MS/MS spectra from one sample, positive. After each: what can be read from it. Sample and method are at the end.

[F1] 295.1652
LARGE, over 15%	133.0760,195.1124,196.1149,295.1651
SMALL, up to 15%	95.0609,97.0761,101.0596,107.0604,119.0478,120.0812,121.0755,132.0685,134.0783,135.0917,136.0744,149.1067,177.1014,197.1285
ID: Best ion formula, uncertain: C15H23N2O4+. Estimated probability 0.61. RT 2.5 min.
Peak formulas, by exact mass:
  95.0609: C5H7N2+
  97.0761: C5H9N2+
  101.0596: C5H9O2+
  121.0755: C7H9N2+
  133.0760: C8H9N2+
  136.0744: C8H10NO+
  177.1014: C10H13N2O+
  195.1124: C10H15N2O2+
  197.1285: C10H17N2O2+
  295.1651: C15H23N2O4+ precursor

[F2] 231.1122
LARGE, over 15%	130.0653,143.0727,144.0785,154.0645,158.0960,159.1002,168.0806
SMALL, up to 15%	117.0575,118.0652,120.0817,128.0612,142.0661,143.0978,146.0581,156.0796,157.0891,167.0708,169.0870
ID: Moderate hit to Tetrahydroharman-3-carboxylic acid, CC1NC(C(=O)O)Cc2c1[nH]c1ccccc21; C13H14N2O2 as [M+H]+. The formula is firmer than the structure. Belongs to Alkaloids and derivatives / Harmala alkaloids. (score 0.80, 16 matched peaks). RT 2.7 min.
Peak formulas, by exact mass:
  118.0652: C8H8N+
  130.0653: C9H8N+
  142.0661: C10H8N+
  154.0645: C11H8N+
  156.0796: C11H10N+
  158.0960: C11H12N+
  168.0806: C12H10N+

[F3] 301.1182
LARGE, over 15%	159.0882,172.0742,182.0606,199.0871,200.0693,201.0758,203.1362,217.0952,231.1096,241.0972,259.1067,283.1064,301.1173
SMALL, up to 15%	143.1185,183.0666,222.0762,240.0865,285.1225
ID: Likely formula C16H16N2O4 ([M+H]+, ion C16H17N2O4+). Estimated probability 0.92. RT 2.8 min.
Peak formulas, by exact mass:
  172.0742: C11H10NO+
  182.0606: C12H8NO+
  199.0871: C12H11N2O+
  200.0693: C12H10NO2+
  217.0952: C12H13N2O2+
  222.0762: C11H12NO4+
  241.0972: C14H13N2O2+
  259.1067: C14H15N2O3+
  283.1064: C16H15N2O3+
  301.1173: C16H17N2O4+ precursor
Ranked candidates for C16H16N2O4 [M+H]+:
  CC(=O)Nc1ccc(O)c(-c2cc(NC(C)=O)ccc2O)c1 50%
  CC(=O)Nc1cc(-c2ccc(O)c(NC(C)=O)c2)ccc1O 10%
  CC(=O)c1ccc(O)c(-c2cc(C(C)=O)c(N)c(N)c2O)c1 4%
  none of these 36%

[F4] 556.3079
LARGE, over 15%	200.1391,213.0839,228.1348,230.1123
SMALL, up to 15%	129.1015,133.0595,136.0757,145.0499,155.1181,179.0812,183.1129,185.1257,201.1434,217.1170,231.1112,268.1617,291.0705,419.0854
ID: Likely formula C24H41N7O8 ([M+H]+, ion C24H42N7O8+). Estimated probability 0.94. RT 2.8 min.
Peak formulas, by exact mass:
  129.1015: C6H13N2O+
  133.0595: C4H9N2O3+
  136.0757: C8H10NO+
  155.1181: C8H15N2O+
  179.0812: C9H11N2O2+
  183.1129: C9H15N2O2+
  200.1391: C9H18N3O2+
  217.1170: C9H17N2O4+
  228.1348: C10H18N3O3+
  231.1112: C13H15N2O2+
  268.1617: C8H22N5O5+
Ranked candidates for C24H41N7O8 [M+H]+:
  CCC(C)C(NC(=O)C(N)CC(N)=O)C(=O)NC(C(=O)N1CCCC1C(=O)NC(CC(N)=O)C(=O)O)C(C)C (in silico) 14%
  CC(C)CC(NC(=O)C(N)CC(N)=O)C(=O)NC(C(=O)N1CCCC1C(=O)NC(CC(N)=O)C(=O)O)C(C)C (in silico) 5%
  CC(NC(=O)CN)C(=O)NC(C(=O)NC(C(=O)N1CCCC1C(=O)NC(CC(N)=O)C(=O)O)C(C)C)C(C)C 4%
  none of these 77%

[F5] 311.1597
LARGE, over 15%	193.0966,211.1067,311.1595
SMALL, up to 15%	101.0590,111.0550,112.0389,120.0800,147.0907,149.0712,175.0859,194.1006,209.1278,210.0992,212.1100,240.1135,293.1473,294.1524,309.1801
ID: Best ion formula, uncertain: C15H23N2O5+. Estimated probability 0.59. RT 2.9 min.
Peak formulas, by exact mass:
  101.0590: C5H9O2+
  111.0550: C5H7N2O+
  112.0389: C5H6NO2+
  120.0800: C8H10N+
  147.0907: C9H11N2+
  149.0712: C8H9N2O+
  175.0859: C10H11N2O+
  193.0966: C10H13N2O2+
  209.1278: C11H17N2O2+
  211.1067: C10H15N2O3+
  293.1473: C15H21N2O4+
  311.1595: C15H23N2O5+ precursor

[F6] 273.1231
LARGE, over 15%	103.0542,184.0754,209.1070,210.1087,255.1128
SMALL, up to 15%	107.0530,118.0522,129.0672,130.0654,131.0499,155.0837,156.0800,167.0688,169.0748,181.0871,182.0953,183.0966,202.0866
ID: Likely formula C15H16N2O3 ([M+H]+, ion C15H17N2O3+). Likely class: Carboxylic acids and derivatives. Estimated probability 0.94. RT 3.0 min.
Peak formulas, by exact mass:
  103.0542: C8H7+
  129.0672: C5H9N2O2+
  130.0654: C9H8N+
  131.0499: C9H7O+
  156.0800: C11H10N+
  167.0688: C9H11O3+
  169.0748: C11H9N2+
  181.0871: C10H13O3+
  182.0953: C13H12N+
  184.0754: C12H10NO+
  202.0866: C12H12NO2+
  209.1070: C14H13N2+
  255.1128: C15H15N2O2+

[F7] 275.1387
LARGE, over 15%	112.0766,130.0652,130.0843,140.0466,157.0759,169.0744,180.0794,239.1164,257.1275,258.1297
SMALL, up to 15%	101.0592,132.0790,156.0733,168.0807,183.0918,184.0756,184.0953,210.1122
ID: Best ion formula, uncertain: C15H19N2O3+. Estimated probability 0.55. RT 3.2 min.
Peak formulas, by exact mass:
  101.0592: C5H9O2+
  112.0766: C6H10NO+
  130.0652: C9H8N+
  157.0759: C10H9N2+
  168.0807: C12H10N+
  169.0744: C11H9N2+
  180.0794: C13H10N+
  183.0918: C12H11N2+
  184.0756: C12H10NO+
  184.0953: C9H14NO3+
  210.1122: C11H16NO3+
  239.1164: C15H15N2O+
  257.1275: C15H17N2O2+

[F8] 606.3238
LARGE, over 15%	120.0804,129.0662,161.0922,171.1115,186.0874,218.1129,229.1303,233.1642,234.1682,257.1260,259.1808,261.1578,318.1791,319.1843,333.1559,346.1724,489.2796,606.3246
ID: Likely formula C28H43N7O8 ([M+H]+, ion C28H44N7O8+). Likely class: Polypeptides. Estimated probability 0.96. RT 3.3 min.
Peak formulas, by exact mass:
  120.0804: C8H10N+
  129.0662: C5H9N2O2+
  161.0922: C6H13N2O3+
  171.1115: C8H15N2O2+
  186.0874: C7H12N3O3+
  229.1303: C9H17N4O3+
  233.1642: C14H21N2O+
  259.1808: C16H23N2O+
  489.2796: C24H37N6O5+
  606.3246: C28H44N7O8+ precursor

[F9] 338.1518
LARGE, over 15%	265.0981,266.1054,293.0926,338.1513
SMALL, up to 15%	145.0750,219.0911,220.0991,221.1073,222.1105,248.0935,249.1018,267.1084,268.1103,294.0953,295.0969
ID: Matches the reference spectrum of Zolpidem carboxylic acid. Formula C19H19N3O3, ion [M+H]+, structure O=C(O)c1ccc(-c2nc3ccc(C)cn3c2CC(=O)N(C)C)cc1. Class: Organoheterocyclic compounds > Azoles. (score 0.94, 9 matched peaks). RT 3.3 min.
Peak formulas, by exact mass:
  145.0750: C9H9N2+
  219.0911: C15H11N2+
  221.1073: C15H13N2+
  249.1018: C16H13N2O+
  265.0981: C16H13N2O2+
  293.0926: C17H13N2O3+
  338.1513: C19H20N3O3+ precursor

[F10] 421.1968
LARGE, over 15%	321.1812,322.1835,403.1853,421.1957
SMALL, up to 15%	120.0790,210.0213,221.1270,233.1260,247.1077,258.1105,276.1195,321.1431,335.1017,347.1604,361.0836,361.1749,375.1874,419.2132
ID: Best ion formula, uncertain: C21H29N2O7+. Estimated probability 0.57. RT 3.7 min.
Peak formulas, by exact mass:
  221.1270: C12H17N2O2+
  247.1077: C13H15N2O3+
  258.1105: C15H16NO3+
  321.1431: C16H21N2O5+
  321.1812: C17H25N2O4+
  347.1604: C18H23N2O5+
  361.1749: C19H25N2O5+
  375.1874: C20H27N2O5+
  403.1853: C21H27N2O6+
  421.1957: C21H29N2O7+ precursor

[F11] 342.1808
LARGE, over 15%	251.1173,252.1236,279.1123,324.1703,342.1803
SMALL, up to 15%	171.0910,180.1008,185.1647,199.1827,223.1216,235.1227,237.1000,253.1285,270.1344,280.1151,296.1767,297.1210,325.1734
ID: Likely formula C19H23N3O3 ([M+H]+, ion C19H24N3O3+). Likely class: Azoles. Estimated probability 0.81. RT 3.7 min.
Peak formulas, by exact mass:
  171.0910: C11H11N2+
  223.1216: C15H15N2+
  235.1227: C16H15N2+
  237.1000: C15H13N2O+
  251.1173: C16H15N2O+
  279.1123: C17H15N2O2+
  296.1767: C18H22N3O+
  297.1210: C17H17N2O3+
  324.1703: C19H22N3O2+
  342.1803: C19H24N3O3+ precursor

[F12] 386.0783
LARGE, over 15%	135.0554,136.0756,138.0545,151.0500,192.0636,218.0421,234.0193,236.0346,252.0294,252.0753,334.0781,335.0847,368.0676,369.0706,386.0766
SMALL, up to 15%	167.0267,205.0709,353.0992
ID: Likely formula C16H14F3N3O3S ([M+H]+, ion C16H15F3N3O3S+). Likely class: Benzimidazoles. Estimated probability 0.93. RT 3.9 min.
Peak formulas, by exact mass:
  334.0781: C16H11F3N3O2+
  368.0676: C16H13F3N3O2S+
  386.0766: C16H15F3N3O3S+ precursor
Ranked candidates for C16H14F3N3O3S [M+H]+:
  Cc1c(OCC(F)(F)F)ccnc1CS(=O)c1nc2ccc(O)cc2[nH]1 12%
  OCc1c(OCC(F)(F)F)ccnc1CSc1nc2c(O)cccc2[nH]1 (in silico) 10%
  none of these 78%

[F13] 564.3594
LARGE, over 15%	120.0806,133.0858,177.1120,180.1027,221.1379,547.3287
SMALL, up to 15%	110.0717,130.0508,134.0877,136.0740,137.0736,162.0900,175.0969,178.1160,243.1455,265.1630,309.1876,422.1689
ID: Ion formula C24H54NO13+; adduct and structure open. Estimated probability 0.95. RT 3.9 min.
Peak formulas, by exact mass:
  133.0858: C6H13O3+
  162.0900: C10H12NO+
  175.0969: C8H15O4+
  177.1120: C8H17O4+
  221.1379: C10H21O5+
  265.1630: C12H25O6+
  309.1876: C14H29O7+
  547.3287: C24H51O13+

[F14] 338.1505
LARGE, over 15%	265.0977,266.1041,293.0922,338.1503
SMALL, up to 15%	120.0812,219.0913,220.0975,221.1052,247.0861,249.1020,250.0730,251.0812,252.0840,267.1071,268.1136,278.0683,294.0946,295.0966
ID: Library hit: Zolpidem carboxylic acid; C19H19N3O3; [M+H]+; Cc1ccc2nc(-c3ccc(C(=O)O)cc3)c(CC(=O)N(C)C)n2c1. (Azoles). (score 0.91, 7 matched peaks). RT 4.0 min.
Peak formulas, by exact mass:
  219.0913: C15H11N2+
  221.1052: C15H13N2+
  247.0861: C16H11N2O+
  249.1020: C16H13N2O+
  265.0977: C16H13N2O2+
  293.0922: C17H13N2O3+
  338.1503: C19H20N3O3+ precursor

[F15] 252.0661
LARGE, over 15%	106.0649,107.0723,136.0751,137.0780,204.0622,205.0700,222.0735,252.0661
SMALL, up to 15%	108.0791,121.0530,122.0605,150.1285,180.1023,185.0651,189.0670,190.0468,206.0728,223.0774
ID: Best ion formula, uncertain: C10H13F3NOS+. Estimated probability 0.69. RT 4.0 min.
Peak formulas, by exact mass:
  108.0791: C7H10N+
  122.0605: C7H8NO+
  136.0751: C8H10NO+
  190.0468: C8H7F3NO+
  204.0622: C9H9F3NO+
  252.0661: C10H13F3NOS+ precursor
Ranked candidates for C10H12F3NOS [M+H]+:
  CSCc1nccc(OCC(F)(F)F)c1C 22%
  none of these 78%

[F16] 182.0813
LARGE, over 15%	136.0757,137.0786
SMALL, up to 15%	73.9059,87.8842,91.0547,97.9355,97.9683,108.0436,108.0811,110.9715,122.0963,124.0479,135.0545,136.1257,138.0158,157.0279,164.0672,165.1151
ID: Likely formula C9H11NO3 ([M+H]+, ion C9H12NO3+). Estimated probability 0.99. RT 4.2 min.
Peak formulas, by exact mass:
  91.0547: C7H7+
  108.0436: C6H6NO+
  108.0811: C7H10N+
  136.0757: C8H10NO+

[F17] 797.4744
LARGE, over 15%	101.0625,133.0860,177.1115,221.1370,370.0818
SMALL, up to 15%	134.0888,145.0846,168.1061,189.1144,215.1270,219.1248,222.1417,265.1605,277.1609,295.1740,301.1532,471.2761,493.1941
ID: Unassigned. RT 4.3 min.

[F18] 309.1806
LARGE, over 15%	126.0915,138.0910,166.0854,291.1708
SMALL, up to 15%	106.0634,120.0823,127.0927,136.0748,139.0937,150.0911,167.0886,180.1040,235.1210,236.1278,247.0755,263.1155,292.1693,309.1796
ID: Best ion formula, uncertain: C16H25N2O4+. Estimated probability 0.79. RT 4.4 min.
Peak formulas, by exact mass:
  126.0915: C7H12NO+
  136.0748: C8H10NO+
  138.0910: C8H12NO+
  150.0911: C9H12NO+
  166.0854: C9H12NO2+
  236.1278: C13H18NO3+
  291.1708: C16H23N2O3+
  309.1796: C16H25N2O4+ precursor

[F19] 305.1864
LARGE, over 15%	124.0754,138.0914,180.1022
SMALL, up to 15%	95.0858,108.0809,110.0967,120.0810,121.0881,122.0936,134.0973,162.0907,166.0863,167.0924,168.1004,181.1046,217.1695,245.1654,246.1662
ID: Ion formula C17H25N2O3+; adduct and structure open. Estimated probability 0.98. RT 4.5 min.
Peak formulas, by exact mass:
  108.0809: C7H10N+
  120.0810: C8H10N+
  124.0754: C7H10NO+
  138.0914: C8H12NO+
  162.0907: C10H12NO+
  166.0863: C9H12NO2+
  245.1654: C15H21N2O+

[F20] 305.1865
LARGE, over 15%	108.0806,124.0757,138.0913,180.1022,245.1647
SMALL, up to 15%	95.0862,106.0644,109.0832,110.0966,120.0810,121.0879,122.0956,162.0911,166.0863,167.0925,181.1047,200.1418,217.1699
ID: Ion formula C17H25N2O3+; adduct and structure open. Estimated probability 0.98. RT 4.5 min.
Peak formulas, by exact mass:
  108.0806: C7H10N+
  120.0810: C8H10N+
  124.0757: C7H10NO+
  138.0913: C8H12NO+
  162.0911: C10H12NO+
  166.0863: C9H12NO2+
  245.1647: C15H21N2O+

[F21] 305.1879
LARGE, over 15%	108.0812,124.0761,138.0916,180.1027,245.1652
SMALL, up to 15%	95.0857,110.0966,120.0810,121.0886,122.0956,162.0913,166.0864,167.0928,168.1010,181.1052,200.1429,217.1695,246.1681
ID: Ion formula C17H25N2O3+; adduct and structure open. Estimated probability 0.98. RT 4.6 min.
Peak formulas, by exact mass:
  108.0812: C7H10N+
  120.0810: C8H10N+
  124.0761: C7H10NO+
  138.0916: C8H12NO+
  162.0913: C10H12NO+
  166.0864: C9H12NO2+
  245.1652: C15H21N2O+

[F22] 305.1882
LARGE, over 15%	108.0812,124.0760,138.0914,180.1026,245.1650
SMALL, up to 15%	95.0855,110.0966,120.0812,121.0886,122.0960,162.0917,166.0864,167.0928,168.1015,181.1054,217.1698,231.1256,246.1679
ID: Ion formula C17H25N2O3+; adduct and structure open. Estimated probability 0.98. RT 4.6 min.
Peak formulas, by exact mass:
  108.0812: C7H10N+
  120.0812: C8H10N+
  124.0760: C7H10NO+
  138.0914: C8H12NO+
  162.0917: C10H12NO+
  166.0864: C9H12NO2+
  245.1650: C15H21N2O+

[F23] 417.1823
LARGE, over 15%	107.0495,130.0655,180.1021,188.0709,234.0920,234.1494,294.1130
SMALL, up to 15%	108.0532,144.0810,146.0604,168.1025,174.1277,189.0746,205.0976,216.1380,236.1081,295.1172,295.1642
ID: Likely formula C25H24N2O4 ([M+H]+, ion C25H25N2O4+). Estimated probability 0.97. RT 5.0 min.
Peak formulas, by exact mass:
  107.0495: C7H7O+
  130.0655: C9H8N+
  144.0810: C10H10N+
  146.0604: C9H8NO+
  168.1025: C9H14NO2+
  174.1277: C12H16N+
  188.0709: C11H10NO2+
  205.0976: C11H13N2O2+
  234.0920: C16H12NO+
  294.1130: C18H16NO3+

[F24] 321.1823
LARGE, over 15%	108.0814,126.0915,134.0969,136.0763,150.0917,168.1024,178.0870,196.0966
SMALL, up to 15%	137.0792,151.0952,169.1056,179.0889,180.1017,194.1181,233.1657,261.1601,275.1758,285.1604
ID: Likely formula C17H24N2O4 ([M+H]+, ion C17H25N2O4+). Estimated probability 0.91. RT 5.0 min.
Peak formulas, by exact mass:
  108.0814: C7H10N+
  126.0915: C7H12NO+
  134.0969: C9H12N+
  136.0763: C8H10NO+
  150.0917: C9H12NO+
  168.1024: C9H14NO2+
  178.0870: C10H12NO2+
  194.1181: C11H16NO2+
  196.0966: C10H14NO3+
  233.1657: C14H21N2O+
  261.1601: C15H21N2O2+
  275.1758: C16H23N2O2+
  285.1604: C17H21N2O2+

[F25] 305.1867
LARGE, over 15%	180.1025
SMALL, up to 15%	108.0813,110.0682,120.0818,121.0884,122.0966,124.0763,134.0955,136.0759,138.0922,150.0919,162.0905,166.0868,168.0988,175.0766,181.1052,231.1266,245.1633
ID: Ion formula C17H25N2O3+; adduct and structure open. Estimated probability 0.98. RT 5.0 min.
Peak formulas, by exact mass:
  108.0813: C7H10N+
  120.0818: C8H10N+
  122.0966: C8H12N+
  124.0763: C7H10NO+
  134.0955: C9H12N+
  136.0759: C8H10NO+
  138.0922: C8H12NO+
  150.0919: C9H12NO+
  162.0905: C10H12NO+
  166.0868: C9H12NO2+
  175.0766: C11H11O2+
  245.1633: C15H21N2O+

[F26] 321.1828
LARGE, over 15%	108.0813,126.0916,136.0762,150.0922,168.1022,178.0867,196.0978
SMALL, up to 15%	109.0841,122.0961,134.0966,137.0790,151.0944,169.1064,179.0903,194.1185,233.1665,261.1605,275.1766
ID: Likely formula C17H24N2O4 ([M+H]+, ion C17H25N2O4+). Estimated probability 0.91. RT 5.1 min.
Peak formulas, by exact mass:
  108.0813: C7H10N+
  122.0961: C8H12N+
  126.0916: C7H12NO+
  134.0966: C9H12N+
  136.0762: C8H10NO+
  150.0922: C9H12NO+
  168.1022: C9H14NO2+
  178.0867: C10H12NO2+
  194.1185: C11H16NO2+
  196.0978: C10H14NO3+
  233.1665: C14H21N2O+
  261.1605: C15H21N2O2+
  275.1766: C16H23N2O2+

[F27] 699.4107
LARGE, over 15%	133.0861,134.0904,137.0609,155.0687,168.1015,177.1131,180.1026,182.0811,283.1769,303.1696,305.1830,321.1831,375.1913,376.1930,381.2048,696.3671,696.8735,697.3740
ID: No confident match or formula. RT 5.1 min.

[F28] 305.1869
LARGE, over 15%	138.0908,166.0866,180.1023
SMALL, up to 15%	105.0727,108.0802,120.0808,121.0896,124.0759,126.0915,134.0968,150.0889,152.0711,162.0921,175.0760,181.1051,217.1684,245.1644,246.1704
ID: Ion formula C17H25N2O3+; adduct and structure open. Estimated probability 0.98. RT 5.1 min.
Peak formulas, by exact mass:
  108.0802: C7H10N+
  120.0808: C8H10N+
  124.0759: C7H10NO+
  126.0915: C7H12NO+
  134.0968: C9H12N+
  138.0908: C8H12NO+
  152.0711: C8H10NO2+
  162.0921: C10H12NO+
  166.0866: C9H12NO2+
  175.0760: C11H11O2+
  245.1644: C15H21N2O+

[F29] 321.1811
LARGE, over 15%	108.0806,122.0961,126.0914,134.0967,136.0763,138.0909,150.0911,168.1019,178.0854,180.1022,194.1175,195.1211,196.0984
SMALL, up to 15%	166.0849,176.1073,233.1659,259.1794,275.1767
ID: Ion formula C17H25N2O4+; adduct and structure open. Estimated probability 0.99. May be an in-source fragment of F27. RT 5.1 min.
Peak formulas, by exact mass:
  108.0806: C7H10N+
  122.0961: C8H12N+
  126.0914: C7H12NO+
  134.0967: C9H12N+
  136.0763: C8H10NO+
  138.0909: C8H12NO+
  150.0911: C9H12NO+
  166.0849: C9H12NO2+
  168.1019: C9H14NO2+
  176.1073: C11H14NO+
  178.0854: C10H12NO2+
  194.1175: C11H16NO2+
  196.0984: C10H14NO3+
  233.1659: C14H21N2O+
  259.1794: C16H23N2O+
  275.1767: C16H23N2O2+

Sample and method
Listed for the study as a whole: Homo sapiens, Rattus norvegicus
MS platform: maXis
Preparation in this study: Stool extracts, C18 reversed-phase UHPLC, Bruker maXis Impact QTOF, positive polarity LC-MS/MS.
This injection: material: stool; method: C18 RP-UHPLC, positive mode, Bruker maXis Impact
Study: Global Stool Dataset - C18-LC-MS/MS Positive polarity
